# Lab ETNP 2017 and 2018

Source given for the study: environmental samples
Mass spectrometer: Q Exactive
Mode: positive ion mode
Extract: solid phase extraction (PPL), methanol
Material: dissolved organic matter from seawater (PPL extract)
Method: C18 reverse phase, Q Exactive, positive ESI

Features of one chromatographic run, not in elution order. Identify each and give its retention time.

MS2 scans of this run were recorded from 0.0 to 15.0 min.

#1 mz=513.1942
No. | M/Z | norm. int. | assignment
1 | 513.1940 | 10000 | C22H34NaO12+ (precursor)
2 | 367.1368 | 3643 | C16H24NaO8+
3 | 353.1216 | 2031 | C15H22NaO8+
4 | 183.0630 | 1106 | C7H12NaO4+
5 | 169.0476 | 786 | C6H10NaO4+
6 | 111.0441 | 600 | C6H7O2+
7 | 185.0811 | 564 | C9H13O4+
8 | 129.0543 | 478 | C6H9O3+
9 | 101.0598 | 259 | C5H9O2+
10 | 143.0703 | 192 | C7H11O3+
11 | 345.1536 | 160 | 
12 | 83.0491 | 156 | C5H7O+
13 | 161.0807 | 154 | C7H13O4+
14 | 115.0756 | 139 | 
Call: C22H34NaO12+; most likely C22H34O12 as [M+Na]+. No structure assigned. Estimated probability 0.98. Retention time: 7.5 min.

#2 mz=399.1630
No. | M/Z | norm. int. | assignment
1 | 399.1635 | 10000 | C17H28NaO9+ (precursor)
2 | 239.0893 | 3088 | C10H16NaO5+
3 | 183.0630 | 2083 | C7H12NaO4+
4 | 217.1070 | 1164 | C10H17O5+
5 | 111.0442 | 947 | C6H7O2+
6 | 129.0548 | 510 | C6H9O3+
7 | 143.0702 | 341 | C7H11O3+
8 | 115.0755 | 321 | C6H11O2+
9 | 83.0493 | 238 | C5H7O+
10 | 161.0815 | 206 | C7H13O4+
11 | 364.1849 | 196 | 
12 | 239.0652 | 166 | 
13 | 97.0647 | 160 | C6H9O+
14 | 381.2107 | 147 | 
Call: C17H28NaO9+; most likely C17H28O9 as [M+Na]+. No structure assigned. Estimated probability 0.97. Retention time: 7.3 min.

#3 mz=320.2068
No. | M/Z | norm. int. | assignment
1 | 111.0441 | 10000 | C6H7O2+
2 | 161.0809 | 9233 | C7H13O4+
3 | 143.0703 | 6030 | C7H11O3+
4 | 129.0546 | 5898 | C6H9O3+
5 | 115.0754 | 5728 | C6H11O2+
6 | 125.0961 | 5083 | C8H13O+
7 | 97.1012 | 2576 | C7H13+
8 | 157.1225 | 2471 | C9H17O2+
9 | 143.1067 | 2452 | C8H15O2+
10 | 303.1812 | 2129 | C15H27O6+
11 | 147.0652 | 1893 | C6H11O4+
12 | 101.0598 | 1809 | C5H9O2+
13 | 253.1437 | 1351 | C14H21O4+
14 | 83.0493 | 1212 | C5H7O+
Call: Ion formula C15H30NO6+; adduct and structure open. Estimated probability 1.00. Retention time: 8.6 min.

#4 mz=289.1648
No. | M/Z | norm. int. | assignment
1 | 125.0963 | 10000 | C8H13O+
2 | 111.0442 | 7710 | C6H7O2+
3 | 97.1013 | 6572 | C7H13+
4 | 101.0599 | 6118 | C5H9O2+
5 | 129.0547 | 5991 | C6H9O3+
6 | 143.1069 | 5898 | C8H15O2+
7 | 147.0654 | 4365 | C6H11O4+
8 | 253.1427 | 1744 | C14H21O4+
9 | 83.0859 | 1648 | C6H11+
10 | 83.0493 | 1636 | C5H7O+
11 | 107.0858 | 1028 | C8H11+
12 | 271.1693 | 660 | 
13 | 243.1384 | 583 | 
14 | 187.1118 | 511 | C13H15O+
Call: Ion formula C14H25O6+; adduct and structure open. Estimated probability 0.99. Retention time: 7.1 min.

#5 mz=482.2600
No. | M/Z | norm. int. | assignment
1 | 155.0705 | 10000 | C8H11O3+
2 | 187.0969 | 9858 | C9H15O4+
3 | 217.1072 | 9487 | C10H17O5+
4 | 111.0441 | 5659 | C6H7O2+
5 | 173.0814 | 4412 | C8H13O4+
6 | 161.0813 | 3906 | C7H13O4+
7 | 249.1341 | 3210 | C11H21O6+
8 | 129.0549 | 2491 | C6H9O3+
9 | 143.0703 | 2054 | C7H11O3+
10 | 261.1330 | 2004 | C12H21O6+
11 | 433.2094 | 1737 | 
12 | 115.0756 | 1681 | C6H11O2+
13 | 83.0494 | 1259 | C5H7O+
14 | 403.1971 | 1254 | C19H31O9+
Call: C21H40NO11+; most likely C21H36O11 as [M+NH4]+. No structure assigned. Estimated probability 0.94. Retention time: 7.2 min.

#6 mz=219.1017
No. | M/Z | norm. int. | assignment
1 | 219.1017 | 10000 | C13H15O3+ (precursor)
2 | 105.0337 | 3149 | C7H5O+
3 | 147.0805 | 1272 | C10H11O+
4 | 131.0858 | 726 | C10H11+
5 | 175.0759 | 703 | C11H11O2+
6 | 159.1171 | 678 | 
7 | 173.1327 | 617 | 
8 | 129.0699 | 617 | C10H9+
9 | 173.0961 | 557 | C12H13O+
10 | 145.1015 | 481 | C11H13+
11 | 159.0805 | 452 | C11H11O+
12 | 119.0855 | 363 | C9H11+
13 | 201.1277 | 345 | 
14 | 177.0909 | 344 | C11H13O2+
Call: Ion formula C13H15O3+; adduct and structure open. Estimated probability 1.00. Retention time: 6.5 min.

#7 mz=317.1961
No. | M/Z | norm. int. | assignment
1 | 111.0442 | 10000 | 
2 | 101.0598 | 8560 | C5H9O2+
3 | 129.0547 | 7812 | C6H9O3+
4 | 153.1275 | 7500 | C10H17O+
5 | 147.0653 | 5898 | C6H11O4+
6 | 135.1169 | 4841 | C10H15+
7 | 171.1382 | 3713 | 
8 | 83.0493 | 1796 | C5H7O+
9 | 281.1750 | 1615 | C16H25O4+
10 | 97.0649 | 1207 | C6H9O+
11 | 107.0855 | 1173 | C8H11+
12 | 299.1858 | 1010 | C16H27O5+
13 | 93.0700 | 900 | C7H9+
14 | 95.0856 | 818 | C7H11+
Call: Level 3: related to the [M+H]+ ion of 3-hydroxydecanoyl glutamic acid, CCCCCCCC(O)CC(=O)NC(CCC(=O)O)C(=O)O, with +CH -N (-0.9952 Da). Formula C16H28O6, [M+H]+. The scaffold is a hypothesis. Retention time: 8.5 min.

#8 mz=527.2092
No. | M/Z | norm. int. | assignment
1 | 527.2095 | 10000 | C23H36NaO12+ (precursor)
2 | 367.1367 | 4275 | C16H24NaO8+
3 | 381.1525 | 2671 | C17H26NaO8+
4 | 183.0629 | 1490 | C7H12NaO4+
5 | 111.0442 | 1048 | C6H7O2+
6 | 129.0544 | 641 | C6H9O3+
7 | 185.0808 | 468 | C9H13O4+
8 | 283.0796 | 374 | C11H16NaO7+
9 | 169.0473 | 367 | C6H10NaO4+
10 | 143.0703 | 364 | C7H11O3+
11 | 83.0492 | 315 | C5H7O+
12 | 161.0812 | 266 | C7H13O4+
13 | 115.0752 | 243 | C6H11O2+
14 | 359.1700 | 224 | C17H27O8+
Call: C23H36NaO12+; most likely C23H36O12 as [M+Na]+. No structure assigned. Estimated probability 0.99. Retention time: 8.7 min.

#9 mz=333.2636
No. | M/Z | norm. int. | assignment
1 | 279.2321 | 10000 | C18H31O2+
2 | 81.0701 | 4915 | C6H9+
3 | 109.1014 | 4768 | C8H13+
4 | 95.0856 | 4683 | C7H11+
5 | 121.1010 | 2871 | C9H13+
6 | 127.1117 | 2671 | C8H15O+
7 | 135.1168 | 2563 | C10H15+
8 | 113.0964 | 2549 | C7H13O+
9 | 85.1013 | 2539 | C6H13+
10 | 123.1169 | 2186 | C9H15+
11 | 93.0699 | 2114 | C7H9+
12 | 133.1015 | 2008 | C10H13+
13 | 85.0650 | 1825 | C5H9O+
14 | 261.2209 | 1785 | C18H29O+
Call: Ion formula C18H37O5+; adduct and structure open. Class: Fatty Acyls. Estimated probability 1.00. Retention time: 9.0 min.

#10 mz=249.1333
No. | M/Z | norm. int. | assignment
1 | 111.0441 | 10000 | C6H7O2+
2 | 115.0754 | 7310 | C6H11O2+
3 | 129.0547 | 5420 | C6H9O3+
4 | 161.0811 | 5347 | C7H13O4+
5 | 155.0704 | 5117 | C8H11O3+
6 | 217.1079 | 4370 | C10H17O5+
7 | 187.0967 | 4270 | C9H15O4+
8 | 143.0703 | 3896 | C7H11O3+
9 | 173.0809 | 3635 | C8H13O4+
10 | 83.0493 | 1947 | C5H7O+
11 | 87.0442 | 1035 | C4H7O2+
12 | 203.1064 | 987 | 
13 | 97.0649 | 882 | C6H9O+
14 | 161.0960 | 710 | 
Call: C11H21O6+; most likely C11H20O6 as [M+H]+. No structure assigned. Estimated probability 0.97. Retention time: 4.8 min.
Candidates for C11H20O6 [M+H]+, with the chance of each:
6-O-[2-(2-hydroxyethoxy)ethyl] 1-O-methyl hexanedioate, COC(=O)CCCCC(=O)OCCOCCO (in silico): 13%
O=C(O)CCCCCC(=O)OCCOCCO (in silico): 4%
none of these: 83%

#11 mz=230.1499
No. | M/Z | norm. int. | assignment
1 | 170.1176 | 10000 | C9H16NO2+
2 | 107.0856 | 1362 | C8H11+
3 | 153.0911 | 1294 | C9H13O2+
4 | 125.0962 | 1268 | C8H13O+
5 | 135.0805 | 1195 | C9H11O+
6 | 124.1122 | 942 | C8H14N+
7 | 142.1227 | 804 | C8H16NO+
8 | 97.1013 | 758 | C7H13+
9 | 152.1071 | 752 | C9H14NO+
10 | 230.1520 | 532 | C10H20N3O3+ (precursor)
11 | 79.0544 | 384 | 
12 | 83.0857 | 307 | 
Call: C10H20N3O3+; most likely C10H19N3O3 as [M+H]+. No structure assigned. Estimated probability 0.72. Retention time: 3.8 min.
Candidates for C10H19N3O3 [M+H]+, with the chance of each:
NC(=O)CCCCCCCC(=O)NC(N)=O (in silico): 19%
none of these: 81%

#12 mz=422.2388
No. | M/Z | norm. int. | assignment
1 | 387.2018 | 10000 | C19H31O8+
2 | 245.1385 | 6631 | C12H21O5+
3 | 111.0442 | 4246 | C6H7O2+
4 | 111.0805 | 3059 | C7H11O+
5 | 189.1121 | 3027 | C9H17O4+
6 | 217.1073 | 2881 | C10H17O5+
7 | 83.0857 | 2854 | C6H11+
8 | 213.1124 | 2463 | C11H17O4+
9 | 129.0547 | 2346 | C6H9O3+
10 | 157.0861 | 2081 | C8H13O3+
11 | 161.0811 | 2079 | C7H13O4+
12 | 175.0966 | 1858 | C8H15O4+
13 | 143.0704 | 1783 | C7H11O3+
14 | 115.0754 | 1666 | C6H11O2+
Call: C19H36NO9+; most likely C19H32O9 as [M+NH4]+. No structure assigned. Estimated probability 1.00. Retention time: 8.7 min.

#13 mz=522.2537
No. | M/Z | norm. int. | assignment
1 | 359.1706 | 10000 | C17H27O8+
2 | 111.0442 | 8350 | C6H7O2+
3 | 345.1546 | 8130 | C16H25O8+
4 | 185.0810 | 7017 | C9H13O4+
5 | 129.0547 | 4868 | C6H9O3+
6 | 217.1070 | 4021 | C10H17O5+
7 | 143.0704 | 3176 | C7H11O3+
8 | 115.0755 | 2903 | C6H11O2+
9 | 161.0809 | 2798 | C7H13O4+
10 | 83.0494 | 1451 | C5H7O+
11 | 101.0598 | 955 | C5H9O2+
12 | 97.0648 | 872 | C6H9O+
13 | 147.0656 | 344 | 
14 | 313.1313 | 324 | 
Call: C23H40NO12+; most likely C23H36O12 as [M+NH4]+. No structure assigned. Estimated probability 0.99. Retention time: 8.7 min.

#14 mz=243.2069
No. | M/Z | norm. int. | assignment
1 | 226.1804 | 10000 | C13H24NO2+
2 | 180.1747 | 2419 | C12H22N+
3 | 95.0856 | 1381 | C7H11+
4 | 81.0702 | 966 | C6H9+
5 | 163.1481 | 925 | C12H19+
6 | 121.1014 | 814 | C9H13+
7 | 243.2068 | 733 | C13H27N2O2+ (precursor)
8 | 162.1360 | 731 | 
9 | 161.1329 | 611 | C12H17+
10 | 107.0855 | 595 | C8H11+
11 | 123.0805 | 566 | C8H11O+
12 | 197.1330 | 555 | 
13 | 165.0916 | 536 | 
14 | 83.0859 | 526 | C6H11+
Call: C13H27N2O2+; most likely C13H26N2O2 as [M+H]+. No structure assigned. Class: Fatty Acyls. Estimated probability 0.86. Retention time: 6.3 min.
Candidates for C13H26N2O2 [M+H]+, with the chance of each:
tridecanediamide, NC(=O)CCCCCCCCCCCC(N)=O: 39%
none of these: 61%

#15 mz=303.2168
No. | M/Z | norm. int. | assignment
1 | 111.0441 | 10000 | C6H7O2+
2 | 129.0547 | 8311 | C6H9O3+
3 | 161.0810 | 7275 | C7H13O4+
4 | 115.0755 | 6924 | C6H11O2+
5 | 143.0704 | 4978 | C7H11O3+
6 | 147.0653 | 4492 | C6H11O4+
7 | 101.0598 | 3389 | C5H9O2+
8 | 253.1800 | 2852 | C15H25O3+
9 | 83.0858 | 2356 | C6H11+
10 | 83.0493 | 1766 | C5H7O+
11 | 97.0649 | 1357 | C6H9O+
12 | 271.1908 | 999 | C15H27O4+
13 | 235.1689 | 870 | C15H23O2+
14 | 125.1323 | 721 | C9H17+
Call: C16H31O5+; most likely C16H30O5 as [M+H]+. No structure assigned. Estimated probability 0.98. Retention time: 9.5 min.

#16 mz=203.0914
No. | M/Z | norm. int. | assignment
1 | 111.0441 | 10000 | C6H7O2+
2 | 129.0547 | 9219 | C6H9O3+
3 | 101.0598 | 8438 | C5H9O2+
4 | 203.0918 | 5225 | C9H15O5+ (precursor)
5 | 83.0493 | 3855 | C5H7O+
6 | 147.0653 | 2593 | C6H11O4+
7 | 123.0803 | 782 | C8H11O+
8 | 157.0867 | 494 | C8H13O3+
9 | 139.0757 | 398 | 
10 | 143.0263 | 340 | 
11 | 157.1016 | 309 | 
12 | 167.0708 | 247 | 
13 | 185.0811 | 237 | 
14 | 84.9599 | 225 | 
Call: C9H15O5+; most likely C9H14O5 as [M+H]+. No structure assigned. Estimated probability 0.72. Retention time: 2.5 min.
Candidates, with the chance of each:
6-(2,3-dihydroxypropoxy)-6-oxohexanoic acid, O=C(O)CCCCC(=O)OCC(O)CO as [M+H-H2O]+: 9%
6-(oxiran-2-ylmethoxy)-6-oxohexanoic acid, O=C(O)CCCCC(=O)OCC1CO1 as [M+H]+: 3%
O=C1CCCCC(=O)OCC(O)CO1 as [M+H]+ (in silico): 3%
none of these: 85%

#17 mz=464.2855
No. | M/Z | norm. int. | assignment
1 | 227.1280 | 10000 | C12H19O4+
2 | 429.2494 | 6846 | C22H37O8+
3 | 125.0961 | 4944 | C8H13O+
4 | 189.1124 | 4185 | C9H17O4+
5 | 245.1383 | 3657 | C12H21O5+
6 | 97.1013 | 3552 | C7H13+
7 | 259.1544 | 3027 | C13H23O5+
8 | 203.1270 | 2559 | C10H19O4+
9 | 107.0859 | 1124 | C8H11+
10 | 397.2225 | 1071 | C21H33O7+
11 | 135.0809 | 931 | C9H11O+
12 | 171.1017 | 800 | C9H15O3+
13 | 83.0857 | 712 | C6H11+
14 | 153.0907 | 606 | C9H13O2+
Call: C22H42NO9+; most likely C22H38O9 as [M+NH4]+. No structure assigned. Estimated probability 1.00. Retention time: 9.4 min.
Candidates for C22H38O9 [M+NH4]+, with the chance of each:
COC(=O)CCCCCCCC(=O)OCC(O)COC(=O)CCCCCCCC(=O)O (in silico): 5%
COC(=O)CCCCCCCC(=O)OC(CO)COC(=O)CCCCCCCC(=O)O (in silico): 4%
COC(=O)CCCCCCCC(=O)OCC(CO)OC(=O)CCCCCCCC(=O)O (in silico): 4%
none of these: 87%

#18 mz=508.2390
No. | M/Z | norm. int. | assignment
1 | 345.1549 | 10000 | C16H25O8+
2 | 185.0812 | 8130 | C9H13O4+
3 | 111.0442 | 4607 | C6H7O2+
4 | 331.1386 | 4507 | C15H23O8+
5 | 203.0914 | 4485 | C9H15O5+
6 | 129.0549 | 3604 | C6H9O3+
7 | 101.0597 | 2532 | C5H9O2+
8 | 143.0705 | 2087 | C7H11O3+
9 | 313.1292 | 1232 | C15H21O7+
10 | 217.1072 | 1212 | C10H17O5+
11 | 115.0756 | 1097 | C6H11O2+
12 | 199.0954 | 1026 | 
13 | 161.0811 | 807 | C7H13O4+
14 | 203.1079 | 768 | 
Call: C22H38NO12+; most likely C22H34O12 as [M+NH4]+. No structure assigned. Estimated probability 0.90. Retention time: 7.5 min.

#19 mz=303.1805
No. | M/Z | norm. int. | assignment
1 | 111.0442 | 10000 | C6H7O2+
2 | 139.1119 | 9995 | C9H15O+
3 | 101.0599 | 8911 | C5H9O2+
4 | 129.0548 | 8823 | C6H9O3+
5 | 147.0653 | 5557 | C6H11O4+
6 | 157.1226 | 5474 | C9H17O2+
7 | 121.1013 | 3093 | C9H13+
8 | 81.0702 | 2303 | C6H9+
9 | 83.0494 | 2129 | C5H7O+
10 | 267.1590 | 1869 | C15H23O4+
11 | 93.0701 | 1414 | C7H9+
12 | 97.1014 | 1006 | C7H13+
13 | 95.0856 | 936 | C7H11+
14 | 97.0649 | 907 | C6H9O+
Call: Ion formula C15H27O6+; adduct and structure open. Estimated probability 1.00. Retention time: 7.8 min.

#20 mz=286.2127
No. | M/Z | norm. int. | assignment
1 | 226.1805 | 10000 | C13H24NO2+
2 | 180.1748 | 2883 | C12H22N+
3 | 269.1861 | 2656 | C14H25N2O3+
4 | 163.1483 | 1044 | C12H19+
5 | 286.2132 | 647 | C14H28N3O3+ (precursor)
6 | 95.0856 | 605 | C7H11+
7 | 81.0701 | 576 | C6H9+
8 | 208.1685 | 562 | 
9 | 269.1403 | 555 | 
10 | 173.1334 | 484 | C13H17+
11 | 181.1586 | 410 | C12H21O+
12 | 198.1853 | 402 | C12H24NO+
13 | 121.1015 | 398 | 
14 | 209.1536 | 374 | 
Call: C14H28N3O3+; most likely C14H27N3O3 as [M+H]+. No structure assigned. Estimated probability 0.90. Retention time: 6.9 min.

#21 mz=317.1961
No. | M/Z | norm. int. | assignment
1 | 139.1119 | 10000 | C9H15O+
2 | 111.0442 | 8442 | C6H7O2+
3 | 101.0598 | 7119 | C5H9O2+
4 | 129.0547 | 6821 | C6H9O3+
5 | 147.0654 | 3325 | C6H11O4+
6 | 171.1382 | 2920 | C10H19O2+
7 | 121.1013 | 2817 | C9H13+
8 | 83.0494 | 1824 | C5H7O+
9 | 161.0812 | 1644 | C7H13O4+
10 | 81.0701 | 1621 | C6H9+
11 | 157.1223 | 1490 | C9H17O2+
12 | 97.1013 | 1454 | C7H13+
13 | 267.1591 | 1366 | C15H23O4+
14 | 115.0755 | 1309 | C6H11O2+
Call: C16H29O6+; most likely C16H28O6 as [M+H]+. No structure assigned. Estimated probability 0.95. Retention time: 9.4 min.

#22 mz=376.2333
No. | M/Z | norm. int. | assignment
1 | 157.0861 | 10000 | C8H13O3+
2 | 111.0441 | 8027 | C6H7O2+
3 | 115.0754 | 5259 | C6H11O2+
4 | 295.1542 | 4241 | C16H23O5+
5 | 167.1069 | 4238 | C10H15O2+
6 | 199.1333 | 3491 | C11H19O3+
7 | 149.0964 | 3430 | C10H13O+
8 | 313.1642 | 3247 | C16H25O6+
9 | 161.0809 | 2766 | C7H13O4+
10 | 143.0704 | 2732 | C7H11O3+
11 | 327.1804 | 2490 | C17H27O6+
12 | 129.0546 | 2445 | C6H9O3+
13 | 107.0857 | 2322 | C8H11+
14 | 167.0703 | 2268 | C9H11O3+
Call: C18H34NO7+; most likely C18H30O7 as [M+NH4]+. No structure assigned. Estimated probability 0.95. Retention time: 9.5 min.

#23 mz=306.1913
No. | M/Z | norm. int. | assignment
1 | 161.0811 | 10000 | C7H13O4+
2 | 111.0442 | 5679 | C6H7O2+
3 | 115.0756 | 5283 | C6H11O2+
4 | 143.0705 | 5269 | C7H11O3+
5 | 129.0912 | 5254 | C7H13O2+
6 | 129.0547 | 3438 | C6H9O3+
7 | 83.0858 | 2380 | C6H11+
8 | 111.0806 | 1866 | C7H11O+
9 | 143.1067 | 862 | C8H15O2+
10 | 83.0494 | 775 | C5H7O+
11 | 289.1657 | 748 | C14H25O6+
12 | 97.0650 | 739 | C6H9O+
13 | 101.0599 | 515 | C5H9O2+
14 | 147.0654 | 337 | 
Call: Ion formula C14H28NO6+; adduct and structure open. Estimated probability 1.00. Retention time: 7.9 min.
